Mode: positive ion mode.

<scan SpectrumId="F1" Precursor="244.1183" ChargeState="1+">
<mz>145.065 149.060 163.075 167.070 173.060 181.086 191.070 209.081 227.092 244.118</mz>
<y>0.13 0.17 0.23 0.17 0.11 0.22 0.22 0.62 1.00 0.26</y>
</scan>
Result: C11H18NO5+; most likely C11H14O5 as [M+NH4]+. No structure assigned. Retention 95 s.
Fragment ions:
  145.065 C10H9O+ loss of CH9NO4
  149.060 C9H9O2+ loss of C2H9NO3
  163.075 C10H11O2+ loss of CH7NO3
  167.070 C9H11O3+ loss of C2H7NO2
  173.060 C11H9O2+ loss of H9NO3
  181.086 C10H13O3+ loss of CH5NO2
  191.070 C11H11O3+ loss of 2 H2O + NH3
  209.081 C11H13O4+ loss of H2O + NH3
  227.092 C11H15O5+ loss of NH3
  244.118 precursor

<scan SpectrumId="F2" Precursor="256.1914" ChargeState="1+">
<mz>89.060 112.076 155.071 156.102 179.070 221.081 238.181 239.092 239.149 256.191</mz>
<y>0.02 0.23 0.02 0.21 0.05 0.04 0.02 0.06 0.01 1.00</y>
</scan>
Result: Ion formula C14H26NO3+; adduct and structure open. Retention 105 s.
Fragment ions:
  112.076 C6H10NO+
  155.071 C8H11O3+
  156.102 C8H14NO2+
  238.181 C14H24NO2+ loss of H2O
  256.191 precursor

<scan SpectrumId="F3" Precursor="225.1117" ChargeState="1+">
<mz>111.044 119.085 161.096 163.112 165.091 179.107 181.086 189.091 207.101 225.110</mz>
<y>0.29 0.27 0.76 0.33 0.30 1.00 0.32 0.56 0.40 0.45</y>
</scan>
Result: C12H17O4+; most likely C12H16O4 as [M+H]+. No structure assigned. Retention 116 s.
Fragment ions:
  111.044 C6H7O2+
  119.085 C9H11+
  161.096 C11H13O+ loss of CH2O2 + H2O
  163.112 C11H15O+ loss of CH2O3
  165.091 C10H13O2+ loss of C2H4O2
  179.107 C11H15O2+ loss of CH2O2
  181.086 C10H13O3+ loss of C2H4O
  189.091 C12H13O2+ loss of 2 H2O
  207.101 C12H15O3+ loss of H2O
  225.110 precursor

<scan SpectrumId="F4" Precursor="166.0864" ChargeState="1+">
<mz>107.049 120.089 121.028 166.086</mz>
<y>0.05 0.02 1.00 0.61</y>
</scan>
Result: Ion formula C9H12NO2+; adduct and structure open. Retention 107 s.
Fragment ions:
  107.049 C7H7O+ loss of C2H5NO
  121.028 C7H5O2+ loss of C2H7N
  166.086 precursor

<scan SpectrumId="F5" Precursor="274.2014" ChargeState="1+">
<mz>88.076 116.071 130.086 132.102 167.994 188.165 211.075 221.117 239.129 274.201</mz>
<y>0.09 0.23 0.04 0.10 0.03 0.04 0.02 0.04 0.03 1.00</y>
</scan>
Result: Ion formula C14H28NO4+; adduct and structure open. Retention 111 s.
Fragment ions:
  88.076 C4H10NO+
  116.071 C5H10NO2+
  130.086 C6H12NO2+
  132.102 C6H14NO2+
  188.165 C10H22NO2+ loss of C4H6O2
  274.201 precursor

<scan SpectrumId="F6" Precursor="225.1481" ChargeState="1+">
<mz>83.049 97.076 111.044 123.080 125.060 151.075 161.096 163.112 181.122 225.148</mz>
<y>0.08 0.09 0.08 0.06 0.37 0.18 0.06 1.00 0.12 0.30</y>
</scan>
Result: Ion formula C13H21O3+; adduct and structure open. Retention 119 s.
Fragment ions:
  83.049 C5H7O+
  111.044 C6H7O2+
  125.060 C7H9O2+
  151.075 C9H11O2+ loss of C4H10O
  161.096 C11H13O+ loss of C2H8O2
  163.112 C11H15O+ loss of C2H6O2
  181.122 C11H17O2+ loss of C2H4O
  225.148 precursor

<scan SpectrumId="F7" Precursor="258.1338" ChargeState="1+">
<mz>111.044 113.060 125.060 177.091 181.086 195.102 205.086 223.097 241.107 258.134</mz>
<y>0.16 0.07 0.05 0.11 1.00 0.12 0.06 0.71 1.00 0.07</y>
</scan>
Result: Ion formula C12H20NO5+; adduct and structure open. Retention 113 s.
Fragment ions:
  111.044 C6H7O2+
  113.060 C6H9O2+
  125.060 C7H9O2+
  177.091 C11H13O2+ loss of CH7NO3
  181.086 C10H13O3+ loss of C2H7NO2
  195.102 C11H15O3+ loss of CH5NO2
  205.086 C12H13O3+ loss of 2 H2O + NH3
  223.097 C12H15O4+ loss of H2O + NH3
  241.107 C12H17O5+ loss of NH3
  258.134 precursor

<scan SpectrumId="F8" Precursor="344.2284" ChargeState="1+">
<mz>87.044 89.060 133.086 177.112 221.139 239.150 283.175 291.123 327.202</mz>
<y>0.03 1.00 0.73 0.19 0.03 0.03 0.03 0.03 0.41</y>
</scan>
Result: C14H30O8, seen as [M+NH4]+; assigned to heptaethylene glycol, OCCOCCOCCOCCOCCOCCOCCO. Class: Organooxygen compounds. Retention 108 s.
Possible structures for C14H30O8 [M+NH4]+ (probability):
  heptaethylene glycol, OCCOCCOCCOCCOCCOCCOCCO (96%)
  not listed (4%)
Fragment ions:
  89.060 C4H9O2+ (piece *CCOCCO)
  133.086 C6H13O3+ (piece *CCOCCOCCO)
  177.112 C8H17O4+ (piece *CCOCCOCCOCCO)
  327.202 C14H31O8+ loss of NH3

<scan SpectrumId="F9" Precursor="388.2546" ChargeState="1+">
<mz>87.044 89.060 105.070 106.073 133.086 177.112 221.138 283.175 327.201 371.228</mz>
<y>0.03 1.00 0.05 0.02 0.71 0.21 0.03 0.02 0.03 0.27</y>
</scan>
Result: C16H34O9, seen as [M+NH4]+; assigned to Octaethylene glycol, OCCOCCOCCOCCOCCOCCOCCOCCO. Retention 117 s.
Possible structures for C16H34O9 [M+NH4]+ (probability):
  Octaethylene glycol, OCCOCCOCCOCCOCCOCCOCCOCCO (91%)
  not listed (9%)
Fragment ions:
  89.060 C4H9O2+ (piece *CCOCCO)
  105.070 C8H9+
  133.086 C6H13O3+ (piece *CCOCCOCCO)
  177.112 C8H17O4+ (piece *CCOCCOCCOCCO)
  371.228 C16H35O9+ loss of NH3

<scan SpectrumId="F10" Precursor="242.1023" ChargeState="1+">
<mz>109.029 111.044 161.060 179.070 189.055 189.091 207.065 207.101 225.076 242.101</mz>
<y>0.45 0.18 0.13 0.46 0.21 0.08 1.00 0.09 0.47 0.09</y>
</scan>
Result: Ion formula C11H16NO5+; adduct and structure open. Retention 100 s.
Fragment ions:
  109.029 C6H5O2+
  111.044 C6H7O2+
  161.060 C10H9O2+ loss of CH7NO3
  179.070 C10H11O3+ loss of CH5NO2
  189.055 C11H9O3+ loss of 2 H2O + NH3
  207.065 C11H11O4+ loss of H2O + NH3
  225.076 C11H13O5+ loss of NH3
  242.101 precursor

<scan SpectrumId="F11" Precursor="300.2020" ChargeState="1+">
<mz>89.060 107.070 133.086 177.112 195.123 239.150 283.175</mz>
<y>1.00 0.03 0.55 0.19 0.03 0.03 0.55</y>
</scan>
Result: C12H26O7, seen as [M+NH4]+; assigned to Hexaethylene glycol, OCCOCCOCCOCCOCCOCCO. Class: Organooxygen compounds. Retention 92 s.
Possible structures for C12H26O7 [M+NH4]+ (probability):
  Hexaethylene glycol, OCCOCCOCCOCCOCCOCCO (95%)
  not listed (5%)
Fragment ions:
  89.060 C4H9O2+ (piece *CCOCCO)
  133.086 C6H13O3+ (piece *CCOCCOCCO)
  283.175 C12H27O7+ loss of NH3

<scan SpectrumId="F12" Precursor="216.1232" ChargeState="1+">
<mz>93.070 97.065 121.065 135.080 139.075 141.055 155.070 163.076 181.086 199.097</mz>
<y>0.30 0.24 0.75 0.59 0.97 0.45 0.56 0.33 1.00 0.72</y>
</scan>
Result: C10H18NO4+; most likely C10H14O4 as [M+NH4]+. No structure assigned. Retention 95 s.
Fragment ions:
  93.070 C7H9+
  97.065 C6H9O+
  121.065 C8H9O+ loss of C2H9NO3
  135.080 C9H11O+ loss of CH7NO3
  139.075 C8H11O2+ loss of C2H7NO2
  141.055 C7H9O3+ loss of C3H9NO
  155.070 C8H11O3+ loss of C2H7NO
  163.076 C10H11O2+ loss of 2 H2O + NH3
  181.086 C10H13O3+ loss of H2O + NH3
  199.097 C10H15O4+ loss of NH3

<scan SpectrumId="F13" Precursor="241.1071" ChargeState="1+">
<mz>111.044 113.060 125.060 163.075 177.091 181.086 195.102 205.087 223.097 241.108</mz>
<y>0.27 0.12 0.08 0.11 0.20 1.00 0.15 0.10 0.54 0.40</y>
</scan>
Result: Ion formula C12H17O5+; adduct and structure open. May be an in-source fragment of F7. Retention 110 s.
Fragment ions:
  111.044 C6H7O2+
  113.060 C6H9O2+
  125.060 C7H9O2+
  163.075 C10H11O2+ loss of C2H6O3
  177.091 C11H13O2+ loss of CH2O2 + H2O
  181.086 C10H13O3+ loss of C2H4O2
  195.102 C11H15O3+ loss of CH2O2
  205.087 C12H13O3+ loss of 2 H2O
  223.097 C12H15O4+ loss of H2O
  241.108 precursor

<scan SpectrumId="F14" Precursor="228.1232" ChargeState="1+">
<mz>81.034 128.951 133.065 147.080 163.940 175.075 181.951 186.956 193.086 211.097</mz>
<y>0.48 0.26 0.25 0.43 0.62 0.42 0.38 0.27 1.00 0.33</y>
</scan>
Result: C11H18NO4+; most likely C11H14O4 as [M+NH4]+. No structure assigned. Retention 121 s.
Fragment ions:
  81.034 C5H5O+
  133.065 C9H9O+ loss of C2H9NO3
  147.080 C10H11O+ loss of CH7NO3
  175.075 C11H11O2+ loss of 2 H2O + NH3
  193.086 C11H13O3+ loss of H2O + NH3
  211.097 C11H15O4+ loss of NH3

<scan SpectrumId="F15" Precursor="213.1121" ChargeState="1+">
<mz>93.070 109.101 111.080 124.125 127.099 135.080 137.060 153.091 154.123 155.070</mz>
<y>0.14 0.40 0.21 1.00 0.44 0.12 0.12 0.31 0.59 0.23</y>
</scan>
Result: Ion formula C11H17O4+; adduct and structure open. Retention 119 s.
Fragment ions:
  93.070 C7H9+
  109.101 C8H13+
  111.080 C7H11O+
  135.080 C9H11O+ loss of C2H6O3
  137.060 C8H9O2+ loss of C3H8O2
  153.091 C9H13O2+ loss of C2H4O2
  155.070 C8H11O3+ loss of C3H6O

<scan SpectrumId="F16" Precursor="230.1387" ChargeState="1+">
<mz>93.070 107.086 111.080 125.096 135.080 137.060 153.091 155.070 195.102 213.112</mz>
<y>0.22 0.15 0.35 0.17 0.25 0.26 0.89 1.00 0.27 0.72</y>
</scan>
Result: Ion formula C11H20NO4+; adduct and structure open. Retention 117 s.
Fragment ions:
  93.070 C7H9+
  107.086 C8H11+
  111.080 C7H11O+
  125.096 C8H13O+
  135.080 C9H11O+ loss of C2H9NO3
  137.060 C8H9O2+ loss of C3H11NO2
  153.091 C9H13O2+ loss of C2H7NO2
  155.070 C8H11O3+ loss of C3H9NO
  195.102 C11H15O3+ loss of H2O + NH3
  213.112 C11H17O4+ loss of NH3

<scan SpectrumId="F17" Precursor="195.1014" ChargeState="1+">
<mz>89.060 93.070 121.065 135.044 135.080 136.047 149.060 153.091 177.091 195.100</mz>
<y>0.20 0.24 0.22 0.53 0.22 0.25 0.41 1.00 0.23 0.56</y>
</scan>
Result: Ion formula C11H15O3+; adduct and structure open. Co-elutes with F16, which gives this ion as a fragment: possibly formed in the source. Retention 114 s.
Fragment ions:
  93.070 C7H9+
  121.065 C8H9O+ loss of C3H6O2
  135.044 C8H7O2+ loss of C3H8O
  135.080 C9H11O+ loss of C2H4O2
  149.060 C9H9O2+ loss of C2H6O
  153.091 C9H13O2+ loss of C2H2O
  177.091 C11H13O2+ loss of H2O
  195.100 precursor

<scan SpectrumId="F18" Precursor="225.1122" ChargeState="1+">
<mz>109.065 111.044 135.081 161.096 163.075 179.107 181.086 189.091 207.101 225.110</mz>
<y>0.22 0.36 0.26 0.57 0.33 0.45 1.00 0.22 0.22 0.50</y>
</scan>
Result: Unknown. Retention 106 s.

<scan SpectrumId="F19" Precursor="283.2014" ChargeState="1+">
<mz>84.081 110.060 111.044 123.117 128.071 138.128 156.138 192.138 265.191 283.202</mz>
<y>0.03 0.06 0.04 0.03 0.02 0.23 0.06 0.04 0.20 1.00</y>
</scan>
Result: Ion formula C15H27N2O3+; adduct and structure open. Retention 122 s.
Fragment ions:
  84.081 C5H10N+
  110.060 C6H8NO+
  111.044 C6H7O2+
  123.117 C9H15+
  128.071 C6H10NO2+
  138.128 C9H16N+
  156.138 C9H18NO+
  192.138 C12H18NO+ loss of C3H9NO2
  265.191 C15H25N2O2+ loss of H2O
  283.202 precursor

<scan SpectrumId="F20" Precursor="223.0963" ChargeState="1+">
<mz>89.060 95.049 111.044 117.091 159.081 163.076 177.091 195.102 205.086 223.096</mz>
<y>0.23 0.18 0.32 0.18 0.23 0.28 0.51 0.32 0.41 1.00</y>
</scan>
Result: C12H15O4+; most likely C12H14O4 as [M+H]+. No structure assigned. Retention 111 s.
Fragment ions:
  89.060 C4H9O2+
  95.049 C6H7O+
  111.044 C6H7O2+
  159.081 C11H11O+ loss of CH2O2 + H2O
  163.076 C10H11O2+ loss of C2H4O2
  177.091 C11H13O2+ loss of CH2O2
  195.102 C11H15O3+ loss of CO
  205.086 C12H13O3+ loss of H2O
  223.096 precursor

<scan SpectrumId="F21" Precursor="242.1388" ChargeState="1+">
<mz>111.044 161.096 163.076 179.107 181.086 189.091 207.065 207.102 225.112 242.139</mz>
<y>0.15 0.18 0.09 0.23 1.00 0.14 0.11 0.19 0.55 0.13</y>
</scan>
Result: Ion formula C12H20NO4+; adduct and structure open. Retention 108 s.
Fragment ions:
  111.044 C6H7O2+
  161.096 C11H13O+ loss of CH7NO3
  163.076 C10H11O2+ loss of C2H9NO2
  179.107 C11H15O2+ loss of CH5NO2
  181.086 C10H13O3+ loss of C2H7NO
  189.091 C12H13O2+ loss of 2 H2O + NH3
  207.102 C12H15O3+ loss of H2O + NH3
  225.112 C12H17O4+ loss of NH3
  242.139 precursor

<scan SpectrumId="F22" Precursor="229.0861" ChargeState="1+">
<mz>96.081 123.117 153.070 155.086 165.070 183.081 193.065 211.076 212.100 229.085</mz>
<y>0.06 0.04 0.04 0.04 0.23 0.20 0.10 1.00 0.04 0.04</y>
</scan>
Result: C14H13O3+; most likely C14H12O3 as [M+H]+. No structure assigned. Retention 107 s.
Fragment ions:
  155.086 C12H11+ loss of C2H2O3
  165.070 C13H9+ loss of CH2O2 + H2O
  183.081 C13H11O+ loss of CH2O2
  193.065 C14H9O+ loss of 2 H2O
  211.076 C14H11O2+ loss of H2O
  229.085 precursor

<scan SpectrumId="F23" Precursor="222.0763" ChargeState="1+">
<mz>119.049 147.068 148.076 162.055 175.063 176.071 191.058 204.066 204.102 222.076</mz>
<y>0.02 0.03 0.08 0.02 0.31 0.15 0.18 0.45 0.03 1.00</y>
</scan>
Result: C11H12NO4+; most likely C11H11NO4 as [M+H]+. No structure assigned. Retention 95 s.
Fragment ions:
  119.049 C8H7O+
  148.076 C9H10NO+ loss of C2H2O3
  162.055 C9H8NO2+ loss of C2H4O2
  175.063 C10H9NO2+•
  176.071 C10H10NO2+ loss of CH2O2
  191.058 C10H9NO3+•
  204.066 C11H10NO3+ loss of H2O
  222.076 precursor

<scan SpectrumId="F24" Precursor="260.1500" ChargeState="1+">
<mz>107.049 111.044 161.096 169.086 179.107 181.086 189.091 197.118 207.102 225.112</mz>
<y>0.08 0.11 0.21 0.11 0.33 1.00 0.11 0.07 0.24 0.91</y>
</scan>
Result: C12H22NO5+; most likely C12H18O5 as [M+NH4]+. No structure assigned. Retention 106 s.
Fragment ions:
  107.049 C7H7O+
  111.044 C6H7O2+
  161.096 C11H13O+ loss of CH9NO4
  169.086 C9H13O3+ loss of C3H9NO2
  179.107 C11H15O2+ loss of CH7NO3
  181.086 C10H13O3+ loss of C2H9NO2
  189.091 C12H13O2+ loss of H9NO3
  197.118 C11H17O3+ loss of CH5NO2
  207.102 C12H15O3+ loss of 2 H2O + NH3
  225.112 C12H17O4+ loss of H2O + NH3

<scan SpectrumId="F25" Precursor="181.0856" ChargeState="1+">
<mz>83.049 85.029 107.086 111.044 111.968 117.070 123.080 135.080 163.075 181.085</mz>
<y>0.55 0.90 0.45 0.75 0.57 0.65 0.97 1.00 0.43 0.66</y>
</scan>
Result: Ion formula C10H13O3+; adduct and structure open. Possibly an in-source product of F21. Retention 109 s.
Fragment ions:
  83.049 C5H7O+ loss of C5H6O2
  85.029 C4H5O2+ loss of C6H8O
  107.086 C8H11+ loss of C2H2O3
  111.044 C6H7O2+ loss of C4H6O
  117.070 C9H9+ loss of CH2O2 + H2O
  135.080 C9H11O+ loss of CH2O2
  163.075 C10H11O2+ loss of H2O
  181.085 precursor

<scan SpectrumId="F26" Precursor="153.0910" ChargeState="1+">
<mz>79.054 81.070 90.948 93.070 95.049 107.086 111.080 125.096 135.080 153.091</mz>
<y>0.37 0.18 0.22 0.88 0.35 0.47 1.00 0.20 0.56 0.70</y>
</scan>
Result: Ion formula C9H13O2+; adduct and structure open. Retention 116 s.
Fragment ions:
  79.054 C6H7+ loss of C3H6O2
  81.070 C6H9+ loss of C3H4O2
  93.070 C7H9+ loss of C2H4O2
  95.049 C6H7O+ loss of C3H6O
  107.086 C8H11+ loss of CH2O2
  111.080 C7H11O+ loss of C2H2O
  125.096 C8H13O+ loss of CO
  135.080 C9H11O+ loss of H2O
  153.091 precursor

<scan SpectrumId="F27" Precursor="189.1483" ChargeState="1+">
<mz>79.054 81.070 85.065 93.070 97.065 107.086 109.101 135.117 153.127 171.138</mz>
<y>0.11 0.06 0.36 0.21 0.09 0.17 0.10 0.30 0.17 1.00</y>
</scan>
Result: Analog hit: gamma-Decalactone | CCCCCCC1CCC(=O)O1 | [M+H]+ | delta +18.0106 | +H2O. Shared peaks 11, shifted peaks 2. That gives C10H21O3+. The link is tentative. Retention 116 s.
Fragment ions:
  79.054 C6H7+
  81.070 C6H9+
  85.065 C5H9O+
  93.070 C7H9+ loss of C3H12O3
  97.065 C6H9O+ loss of C4H12O2
  107.086 C8H11+ loss of C2H10O3
  109.101 C8H13+ loss of C2H8O3
  135.117 C10H15+ loss of 3 H2O
  153.127 C10H17O+ loss of 2 H2O
  171.138 C10H19O2+ loss of H2O

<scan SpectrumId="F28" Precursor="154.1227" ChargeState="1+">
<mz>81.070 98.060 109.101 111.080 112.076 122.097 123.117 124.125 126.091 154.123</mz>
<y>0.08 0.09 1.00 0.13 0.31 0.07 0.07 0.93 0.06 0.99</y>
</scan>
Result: Best ion formula, uncertain: C9H16NO+. Retention 108 s.
Fragment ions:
  81.070 C6H9+ loss of C3H7NO
  98.060 C5H8NO+ loss of C4H8
  109.101 C8H13+ loss of CH3NO
  111.080 C7H11O+ loss of C2H5N
  112.076 C6H10NO+ loss of C3H6
  122.097 C8H12N+ loss of CH4O
  126.091 C7H12NO+ loss of C2H4
  154.123 precursor

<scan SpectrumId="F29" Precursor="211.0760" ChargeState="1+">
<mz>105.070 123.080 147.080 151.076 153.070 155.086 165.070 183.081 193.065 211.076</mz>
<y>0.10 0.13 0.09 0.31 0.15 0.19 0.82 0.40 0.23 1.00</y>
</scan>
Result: Ion formula C14H11O2+; adduct and structure open. Retention 102 s.
Fragment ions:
  153.070 C12H9+ loss of C2H2O2
  155.086 C12H11+ loss of C2O2
  165.070 C13H9+ loss of CH2O2
  183.081 C13H11O+ loss of CO
  193.065 C14H9O+ loss of H2O
  211.076 precursor

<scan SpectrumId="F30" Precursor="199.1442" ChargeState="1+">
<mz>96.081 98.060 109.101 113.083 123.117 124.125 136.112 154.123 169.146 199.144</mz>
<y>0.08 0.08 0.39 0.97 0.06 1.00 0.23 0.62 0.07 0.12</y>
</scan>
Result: Ion formula C10H19N2O2+; adduct and structure open. Retention 108 s.
Fragment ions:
  96.081 C6H10N+
  98.060 C5H8NO+
  109.101 C8H13+ loss of C2H6N2O2
  123.117 C9H15+ loss of CH4N2O2
  136.112 C9H14N+ loss of CH5NO2
  154.123 C9H16NO+ loss of CH3NO
  199.144 precursor

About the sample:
Source: Marinobacter
Instrument: Q Exactive
Preparation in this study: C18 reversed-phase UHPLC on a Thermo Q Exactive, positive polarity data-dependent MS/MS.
Treatment: iron 3 mM
Title: Bacterial inhibitory zone exp 20190118
Tags: bacteria
